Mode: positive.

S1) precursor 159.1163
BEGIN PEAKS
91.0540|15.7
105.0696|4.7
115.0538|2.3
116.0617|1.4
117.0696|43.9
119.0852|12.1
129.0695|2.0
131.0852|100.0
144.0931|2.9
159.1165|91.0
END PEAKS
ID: The ion is C12H15+. (p = 0.99). Observed at 5.1 min.
Assigned peaks: 91.0540 C7H7+ loss of C5H8 | 105.0696 C8H9+ loss of C4H6 | 117.0696 C9H9+ loss of C3H6 | 119.0852 C9H11+ loss of C3H4 | 131.0852 C10H11+ loss of C2H4 | 159.1165 precursor

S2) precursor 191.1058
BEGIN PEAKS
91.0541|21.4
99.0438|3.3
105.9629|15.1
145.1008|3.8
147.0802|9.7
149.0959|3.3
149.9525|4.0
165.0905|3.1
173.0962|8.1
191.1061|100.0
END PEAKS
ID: The ion is C12H15O2+. (p = 0.98). Observed at 5.1 min.
Assigned peaks: 91.0541 C7H7+ loss of C5H8O2 | 99.0438 C5H7O2+ loss of C7H8 | 145.1008 C11H13+ loss of CH2O2 | 147.0802 C10H11O+ loss of C2H4O | 149.0959 C10H13O+ loss of C2H2O | 165.0905 C10H13O2+ loss of C2H2 | 173.0962 C12H13O+ loss of H2O | 191.1061 precursor

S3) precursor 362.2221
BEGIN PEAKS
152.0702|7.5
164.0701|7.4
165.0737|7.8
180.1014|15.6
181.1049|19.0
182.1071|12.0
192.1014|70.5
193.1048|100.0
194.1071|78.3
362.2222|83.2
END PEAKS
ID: No confident match or formula. Observed at 5.1 min.

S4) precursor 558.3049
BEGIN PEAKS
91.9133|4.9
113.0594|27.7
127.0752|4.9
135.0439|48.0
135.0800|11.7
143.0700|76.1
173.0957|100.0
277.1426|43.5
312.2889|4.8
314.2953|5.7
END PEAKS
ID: C31H44NO8+; most likely C31H40O8 as [M+NH4]+. No structure assigned. Likely class: Benzene and substituted derivatives. (p = 0.96). Observed at 5.3 min.
Ranked candidates for C31H40O8 [M+NH4]+: C=C(C)C(=O)OCC(O)COc1ccc(C(C)(C)c2ccc(OCC(COC(=O)C(=C)C)OCC)cc2)cc1 (in silico) 16% | C=C(C)C(=O)OCC(O)COc1c(C)cc(Cc2cc(C)c(OCC(O)COC(=O)C(=C)C)c(C)c2)cc1C 7% | something else 77%
Assigned peaks: 113.0594 C6H9O2+ | 127.0752 C7H11O2+ | 135.0439 C8H7O2+ | 135.0800 C9H11O+ | 143.0700 C7H11O3+ | 173.0957 C12H13O+ | 277.1426 C16H21O4+ | 312.2889 C19H38NO2+

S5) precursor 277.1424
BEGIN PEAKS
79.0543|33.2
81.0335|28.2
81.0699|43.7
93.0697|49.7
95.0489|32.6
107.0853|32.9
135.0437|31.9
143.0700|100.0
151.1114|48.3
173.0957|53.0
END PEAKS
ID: The ion is C16H21O4+. (p = 0.99). Observed at 5.3 min.
Assigned peaks: 79.0543 C6H7+ loss of C10H14O4 | 81.0335 C5H5O+ loss of C11H16O3 | 81.0699 C6H9+ loss of C10H12O4 | 93.0697 C7H9+ loss of C9H12O4 | 95.0489 C6H7O+ loss of C10H14O3 | 107.0853 C8H11+ loss of C8H10O4 | 135.0437 C8H7O2+ loss of C8H14O2 | 143.0700 C7H11O3+ loss of C9H10O | 151.1114 C10H15O+ loss of C6H6O3 | 173.0957 C12H13O+ loss of C4H8O3

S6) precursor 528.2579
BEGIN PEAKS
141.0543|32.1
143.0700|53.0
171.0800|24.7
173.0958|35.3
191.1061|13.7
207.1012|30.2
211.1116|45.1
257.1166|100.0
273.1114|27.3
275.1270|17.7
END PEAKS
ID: C29H38NO8+; most likely C29H34O8 as [M+NH4]+. No structure assigned. Likely class: Benzene and substituted derivatives. (p = 0.99). Observed at 5.4 min.
Assigned peaks: 141.0543 C7H9O3+ | 143.0700 C7H11O3+ | 171.0800 C12H11O+ | 173.0958 C12H13O+ | 191.1061 C12H15O2+ | 207.1012 C12H15O3+ | 211.1116 C15H15O+ | 257.1166 C16H17O3+ | 273.1114 C16H17O4+ | 275.1270 C16H19O4+

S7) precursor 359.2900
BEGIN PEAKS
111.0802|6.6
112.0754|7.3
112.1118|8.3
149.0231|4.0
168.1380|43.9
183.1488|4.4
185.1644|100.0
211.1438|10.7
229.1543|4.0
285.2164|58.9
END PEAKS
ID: C19H39N2O4+; most likely C19H38N2O4 as [M+H]+. No structure assigned. (p = 0.99). Observed at 5.4 min.
Ranked candidates for C19H38N2O4 [M+H]+: butyl N-[9-(butoxycarbonylamino)nonyl]carbamate, CCCCOC(=O)NCCCCCCCCCNC(=O)OCCCC 24% | something else 76%
Assigned peaks: 111.0802 C7H11O+ | 112.0754 C6H10NO+ | 112.1118 C7H14N+ | 168.1380 C10H18NO+ loss of C9H21NO3 | 183.1488 C10H19N2O+ loss of C9H20O3 | 185.1644 C10H21N2O+ loss of C9H18O3 | 285.2164 C15H29N2O3+ loss of C4H10O

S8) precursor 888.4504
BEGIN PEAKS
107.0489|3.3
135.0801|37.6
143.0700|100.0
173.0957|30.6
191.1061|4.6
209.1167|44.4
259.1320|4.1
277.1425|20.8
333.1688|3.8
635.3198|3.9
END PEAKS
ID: C50H66NO13+; most likely C50H62O13 as [M+NH4]+. No structure assigned. Likely class: Benzene and substituted derivatives. (p = 0.90). Observed at 5.6 min.
Ranked candidates for C50H62O13 [M+NH4]+: C=C(C)C(=O)OCC(O)COc1ccc(C(C)(C)c2ccc(OCC(O)COCC(O)COc3ccc(C(C)(C)c4ccc(OCC(O)COC(=O)C(=C)C)cc4)cc3)cc2)cc1 (in silico) 16% | CC=CC(=O)OCC(O)COc1ccc(C(C)(C)c2ccc(OCC(O)COCC(O)COc3ccc(C(C)(C)c4ccc(OCC(O)COC(=O)C=CC)cc4)cc3)cc2)cc1 (in silico) 5% | something else 79%
Assigned peaks: 135.0801 C9H11O+ | 143.0700 C7H11O3+ | 173.0957 C12H13O+ | 191.1061 C12H15O2+ | 209.1167 C12H17O3+ | 259.1320 C16H19O3+ | 277.1425 C16H21O4+

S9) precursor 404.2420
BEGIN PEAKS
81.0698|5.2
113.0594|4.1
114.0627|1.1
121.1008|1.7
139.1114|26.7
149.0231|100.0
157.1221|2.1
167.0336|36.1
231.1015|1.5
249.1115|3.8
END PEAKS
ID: The ion is C23H34NO5+. Likely class: Benzene and substituted derivatives. (p = 0.97). Observed at 5.6 min.
Assigned peaks: 81.0698 C6H9+ | 113.0594 C6H9O2+ | 139.1114 C9H15O+ | 149.0231 C8H5O3+ | 167.0336 C8H7O4+

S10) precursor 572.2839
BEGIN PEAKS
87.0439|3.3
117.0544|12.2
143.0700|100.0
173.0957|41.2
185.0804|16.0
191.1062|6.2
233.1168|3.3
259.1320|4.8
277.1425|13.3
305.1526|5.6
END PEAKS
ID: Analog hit: {(Propane-2,2-diyl)bis[(4,1-phenylene)oxy]-2-hydroxypropane-3,1-diyl} bis(2-methylprop-2-enoate) | C=C(C)C(=O)OCC(O)COc1ccc(C(C)(C)c2ccc(OCC(O)COC(=O)C(=C)C)cc2)cc1 | [M+NH4]+ | delta +42.0106 | +C2H2O. Ion C31H42NO9+, neutral C31H38O9. The formula is firmer than the structure. Observed at 5.6 min.
Assigned peaks: 87.0439 C4H7O2+ | 143.0700 C7H11O3+ | 173.0957 C12H13O+ | 185.0804 C9H13O4+ | 191.1062 C12H15O2+ | 233.1168 C14H17O3+ | 259.1320 C16H19O3+ | 277.1425 C16H21O4+ | 305.1526 C21H21O2+

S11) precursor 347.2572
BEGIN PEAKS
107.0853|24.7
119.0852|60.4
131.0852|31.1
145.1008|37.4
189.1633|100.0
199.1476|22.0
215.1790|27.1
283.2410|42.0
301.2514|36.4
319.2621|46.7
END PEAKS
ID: Level 3: related to the [M+H-H2O]+ ion of a known compound, CC1(C(=O)O)CCCC2(C)C1CCC13CC(CCC21)C1(CO)OC31, with +C2H6 (+30.0470 Da). That gives C22H35O3+. Treat the relationship as a lead only. Observed at 5.6 min.
Assigned peaks: 107.0853 C8H11+ | 119.0852 C9H11+ | 131.0852 C10H11+ | 145.1008 C11H13+ | 189.1633 C14H21+ loss of C8H14O3 | 199.1476 C15H19+ loss of C7H16O3 | 215.1790 C16H23+ loss of C6H12O3 | 283.2410 C21H31+ loss of CH2O2 + H2O | 301.2514 C21H33O+ loss of CH2O2

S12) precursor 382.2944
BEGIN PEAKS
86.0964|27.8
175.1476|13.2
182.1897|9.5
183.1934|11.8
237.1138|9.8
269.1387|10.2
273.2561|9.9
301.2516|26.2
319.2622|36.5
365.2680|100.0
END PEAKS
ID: The ion is C22H40NO4+. (p = 1.00). Observed at 5.7 min.
Assigned peaks: 175.1476 C13H19+ | 182.1897 C12H24N+ | 273.2561 C20H33+ loss of C2H7NO4 | 301.2516 C21H33O+ loss of CH7NO3 | 319.2622 C21H35O2+ loss of CH5NO2 | 365.2680 C22H37O4+ loss of NH3

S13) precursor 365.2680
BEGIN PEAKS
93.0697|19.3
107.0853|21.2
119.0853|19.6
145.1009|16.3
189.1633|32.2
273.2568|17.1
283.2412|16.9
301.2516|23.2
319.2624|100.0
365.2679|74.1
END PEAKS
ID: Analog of Dihydroagathic acid (C=C1CCC2C(C)(C(=O)O)CCCC2(C)C1CCC(C)CC(=O)O); mass difference +28.0313, +C2H4. Ion C22H37O4+, neutral C22H36O4. The scaffold is a hypothesis. May be an in-source fragment of S12. Observed at 5.8 min.
Assigned peaks: 93.0697 C7H9+ | 107.0853 C8H11+ | 119.0853 C9H11+ | 145.1009 C11H13+ | 189.1633 C14H21+ loss of C8H16O4 | 283.2412 C21H31+ loss of CH6O4 | 301.2516 C21H33O+ loss of CH2O2 + H2O | 319.2624 C21H35O2+ loss of CH2O2 | 365.2679 precursor

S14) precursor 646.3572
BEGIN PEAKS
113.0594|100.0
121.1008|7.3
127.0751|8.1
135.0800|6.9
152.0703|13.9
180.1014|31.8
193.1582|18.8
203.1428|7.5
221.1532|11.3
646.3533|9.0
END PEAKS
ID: The ion is C35H52NO10+. (p = 0.93). Observed at 5.8 min.
Assigned peaks: 113.0594 C6H9O2+ | 121.1008 C9H13+ | 127.0751 C7H11O2+ | 135.0800 C9H11O+ | 152.0703 C8H10NO2+ | 180.1014 C10H14NO2+ | 193.1582 C13H21O+ | 203.1428 C14H19O+ | 221.1532 C14H21O2+ | 646.3533 precursor

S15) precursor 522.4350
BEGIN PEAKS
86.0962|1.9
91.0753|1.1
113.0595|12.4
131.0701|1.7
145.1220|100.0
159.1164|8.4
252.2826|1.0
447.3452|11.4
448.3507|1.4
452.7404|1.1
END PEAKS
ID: C28H60NO7+; most likely C28H56O7 as [M+NH4]+. No structure assigned. (p = 0.94). Observed at 6.1 min.
Assigned peaks: 113.0595 C6H9O2+ | 145.1220 C8H17O2+ | 159.1164 C12H15+

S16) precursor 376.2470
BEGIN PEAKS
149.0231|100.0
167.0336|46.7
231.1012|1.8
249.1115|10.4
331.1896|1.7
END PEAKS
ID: The ion is C22H34NO4+. Likely class: Benzene and substituted derivatives. (p = 0.98). Observed at 6.1 min.
Assigned peaks: 149.0231 C8H5O3+ | 167.0336 C8H7O4+ | 249.1115 C14H17O4+ loss of C8H17N

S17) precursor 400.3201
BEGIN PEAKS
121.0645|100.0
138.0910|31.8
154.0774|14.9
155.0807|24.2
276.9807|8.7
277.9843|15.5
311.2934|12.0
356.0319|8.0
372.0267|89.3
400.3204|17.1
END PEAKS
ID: C26H42NO2+; most likely C26H41NO2 as [M+H]+. No structure assigned. (p = 0.95). Observed at 6.2 min.
Assigned peaks: 121.0645 C8H9O+ | 138.0910 C8H12NO+ | 154.0774 C12H10+• | 311.2934 C20H39O2+ loss of C6H3N | 400.3204 precursor

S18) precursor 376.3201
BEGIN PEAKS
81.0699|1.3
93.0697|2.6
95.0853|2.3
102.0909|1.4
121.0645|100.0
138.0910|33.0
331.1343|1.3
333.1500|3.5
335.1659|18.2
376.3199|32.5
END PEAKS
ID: C24H41NO2, [M+H]+, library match (level 2). SMILES CCCCCCCCCCCCCCCC(=O)NCCc1ccc(O)cc1 Chain isomers are possible. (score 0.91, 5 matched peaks). Observed at 6.4 min.
Assigned peaks: 121.0645 C8H9O+ | 138.0910 C8H12NO+ | 376.3199 precursor

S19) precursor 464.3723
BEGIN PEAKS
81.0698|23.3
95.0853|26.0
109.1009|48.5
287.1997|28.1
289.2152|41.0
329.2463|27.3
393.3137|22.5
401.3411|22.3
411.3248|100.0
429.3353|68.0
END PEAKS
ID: The ion is C28H50NO4+. (p = 1.00). Observed at 6.5 min.
Assigned peaks: 81.0698 C6H9+ | 95.0853 C7H11+ | 109.1009 C8H13+ | 289.2152 C19H29O2+ loss of C9H21NO2 | 393.3137 C28H41O+ loss of H9NO3 | 401.3411 C27H45O2+ loss of CH5NO2 | 411.3248 C28H43O2+ loss of 2 H2O + NH3 | 429.3353 C28H45O3+ loss of H2O + NH3

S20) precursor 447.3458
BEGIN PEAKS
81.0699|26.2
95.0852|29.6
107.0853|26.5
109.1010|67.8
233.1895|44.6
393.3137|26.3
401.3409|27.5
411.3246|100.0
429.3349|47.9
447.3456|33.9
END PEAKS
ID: The ion is C28H47O4+. (p = 1.00). Observed at 6.5 min.
Assigned peaks: 81.0699 C6H9+ | 95.0852 C7H11+ | 107.0853 C8H11+ | 109.1010 C8H13+ | 233.1895 C16H25O+ | 393.3137 C28H41O+ loss of 3 H2O | 401.3409 C27H45O2+ loss of CH2O2 | 411.3246 C28H43O2+ loss of 2 H2O | 429.3349 C28H45O3+ loss of H2O | 447.3456 precursor

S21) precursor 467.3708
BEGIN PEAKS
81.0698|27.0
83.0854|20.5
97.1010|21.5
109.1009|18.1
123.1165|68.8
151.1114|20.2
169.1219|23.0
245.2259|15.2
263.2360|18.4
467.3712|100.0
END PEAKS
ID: The ion is C28H51O5+. (p = 0.91). Observed at 6.6 min.
Assigned peaks: 81.0698 C6H9+ | 83.0854 C6H11+ | 97.1010 C7H13+ | 109.1009 C8H13+ | 123.1165 C9H15+ | 151.1114 C10H15O+ | 169.1219 C10H17O2+ | 245.2259 C18H29+ | 263.2360 C18H31O+ | 467.3712 precursor

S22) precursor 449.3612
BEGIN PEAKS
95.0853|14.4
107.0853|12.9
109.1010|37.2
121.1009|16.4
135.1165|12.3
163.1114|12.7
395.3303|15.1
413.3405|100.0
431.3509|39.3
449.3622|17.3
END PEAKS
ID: The ion is C28H49O4+. (p = 0.99). Observed at 6.8 min.
Assigned peaks: 95.0853 C7H11+ | 107.0853 C8H11+ | 109.1010 C8H13+ | 121.1009 C9H13+ | 135.1165 C10H15+ | 163.1114 C11H15O+ | 395.3303 C28H43O+ loss of 3 H2O | 413.3405 C28H45O2+ loss of 2 H2O | 431.3509 C28H47O3+ loss of H2O | 449.3622 precursor

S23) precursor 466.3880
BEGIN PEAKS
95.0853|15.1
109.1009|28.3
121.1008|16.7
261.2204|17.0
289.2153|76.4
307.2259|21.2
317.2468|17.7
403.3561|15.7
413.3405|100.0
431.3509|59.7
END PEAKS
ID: C28H52NO4+; most likely C28H48O4 as [M+NH4]+. No structure assigned. (p = 0.97). Observed at 6.8 min.
Assigned peaks: 95.0853 C7H11+ | 109.1009 C8H13+ | 121.1008 C9H13+ | 261.2204 C18H29O+ | 307.2259 C19H31O3+ loss of C9H21NO | 403.3561 C27H47O2+ loss of CH5NO2 | 413.3405 C28H45O2+ loss of 2 H2O + NH3 | 431.3509 C28H47O3+ loss of H2O + NH3

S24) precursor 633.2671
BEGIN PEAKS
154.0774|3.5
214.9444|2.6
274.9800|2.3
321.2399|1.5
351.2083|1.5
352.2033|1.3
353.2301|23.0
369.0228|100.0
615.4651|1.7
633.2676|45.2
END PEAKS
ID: Unassigned. Observed at 6.9 min.

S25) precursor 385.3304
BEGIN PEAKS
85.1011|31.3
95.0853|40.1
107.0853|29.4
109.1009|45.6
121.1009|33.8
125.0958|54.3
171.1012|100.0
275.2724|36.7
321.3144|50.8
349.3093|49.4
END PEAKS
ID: C23H45O4+; most likely C23H44O4 as [M+H]+. No structure assigned. (p = 0.84). Observed at 6.9 min.
Assigned peaks: 85.1011 C6H13+ | 95.0853 C7H11+ | 107.0853 C8H11+ | 109.1009 C8H13+ | 121.1009 C9H13+ | 125.0958 C8H13O+ | 171.1012 C9H15O3+ | 275.2724 C20H35+ loss of C3H10O4 | 321.3144 C22H41O+ loss of CH2O2 + H2O | 349.3093 C23H41O2+ loss of 2 H2O

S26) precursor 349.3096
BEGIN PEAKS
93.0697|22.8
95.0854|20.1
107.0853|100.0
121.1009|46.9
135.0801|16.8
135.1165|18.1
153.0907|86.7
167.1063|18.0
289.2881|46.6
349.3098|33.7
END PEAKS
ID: The ion is C23H41O2+. (p = 0.95) May be an in-source fragment of S25. Observed at 6.9 min.
Assigned peaks: 93.0697 C7H9+ | 95.0854 C7H11+ | 107.0853 C8H11+ | 121.1009 C9H13+ | 135.0801 C9H11O+ | 135.1165 C10H15+ | 153.0907 C9H13O2+ loss of C14H28 | 167.1063 C10H15O2+ loss of C13H26 | 289.2881 C21H37+ loss of C2H4O2 | 349.3098 precursor

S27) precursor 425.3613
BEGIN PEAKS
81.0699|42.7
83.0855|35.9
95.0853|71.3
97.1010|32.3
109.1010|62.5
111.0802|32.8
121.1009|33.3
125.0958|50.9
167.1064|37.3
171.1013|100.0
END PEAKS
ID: The ion is C26H49O4+. (p = 0.99). Observed at 7.2 min.
Assigned peaks: 81.0699 C6H9+ | 83.0855 C6H11+ | 95.0853 C7H11+ | 97.1010 C7H13+ | 109.1010 C8H13+ | 111.0802 C7H11O+ | 121.1009 C9H13+ | 125.0958 C8H13O+ | 167.1064 C10H15O2+ | 171.1013 C9H15O3+

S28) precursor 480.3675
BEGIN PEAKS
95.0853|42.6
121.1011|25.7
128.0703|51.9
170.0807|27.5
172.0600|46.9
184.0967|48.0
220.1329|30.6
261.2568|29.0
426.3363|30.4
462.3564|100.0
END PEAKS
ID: C28H50NO5+; most likely C28H49NO5 as [M+H]+. No structure assigned. (p = 0.86). Observed at 7.3 min.
Assigned peaks: 95.0853 C7H11+ | 121.1011 C9H13+ | 128.0703 C6H10NO2+ | 170.0807 C8H12NO3+ | 172.0600 C7H10NO4+ | 184.0967 C9H14NO3+ | 220.1329 C13H18NO2+ | 261.2568 C19H33+ | 426.3363 C28H44NO2+ loss of 3 H2O | 462.3564 C28H48NO4+ loss of H2O

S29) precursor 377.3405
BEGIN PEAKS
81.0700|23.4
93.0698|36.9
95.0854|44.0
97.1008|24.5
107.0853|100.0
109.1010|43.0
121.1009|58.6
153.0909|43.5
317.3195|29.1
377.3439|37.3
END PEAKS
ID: The ion is C25H45O2+. (p = 0.98). Observed at 7.3 min.
Assigned peaks: 81.0700 C6H9+ | 93.0698 C7H9+ | 95.0854 C7H11+ | 97.1008 C7H13+ | 107.0853 C8H11+ | 109.1010 C8H13+ | 121.1009 C9H13+ | 153.0909 C9H13O2+ | 317.3195 C23H41+ loss of C2H4O2 | 377.3439 precursor

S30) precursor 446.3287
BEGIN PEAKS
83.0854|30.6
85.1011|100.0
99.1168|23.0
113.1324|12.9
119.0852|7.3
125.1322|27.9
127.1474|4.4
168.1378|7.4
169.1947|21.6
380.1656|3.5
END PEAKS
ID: Best ion formula, uncertain: C24H48NO4S+. (p = 0.61). Observed at 7.5 min.
Ranked candidates: 2-[cyclohexyl(hexadecanoyl)amino]ethanesulfonic acid, CCCCCCCCCCCCCCCC(=O)N(CCS(=O)(=O)O)C1CCCCC1 as [M+H]+ 16% | CCCCCCCCCCC1C(=O)OC1CCCCCS(=O)(=O)CCC[N+](C)(C)C as [M]+ 3% | something else 81%
Assigned peaks: 83.0854 C6H11+ | 85.1011 C6H13+ | 99.1168 C7H15+ | 113.1324 C8H17+ | 119.0852 C9H11+ | 125.1322 C9H17+ | 127.1474 C9H19+ | 168.1378 C10H18NO+ | 169.1947 C12H25+

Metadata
Source: Homo sapiens
Mass spectrometer: Q Exactive
Preparation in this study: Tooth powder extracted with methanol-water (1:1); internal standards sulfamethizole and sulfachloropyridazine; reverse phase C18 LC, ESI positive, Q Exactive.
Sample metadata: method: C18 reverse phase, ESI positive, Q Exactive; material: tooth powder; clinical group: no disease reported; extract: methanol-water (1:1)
Dataset: phase2 1000 teeth
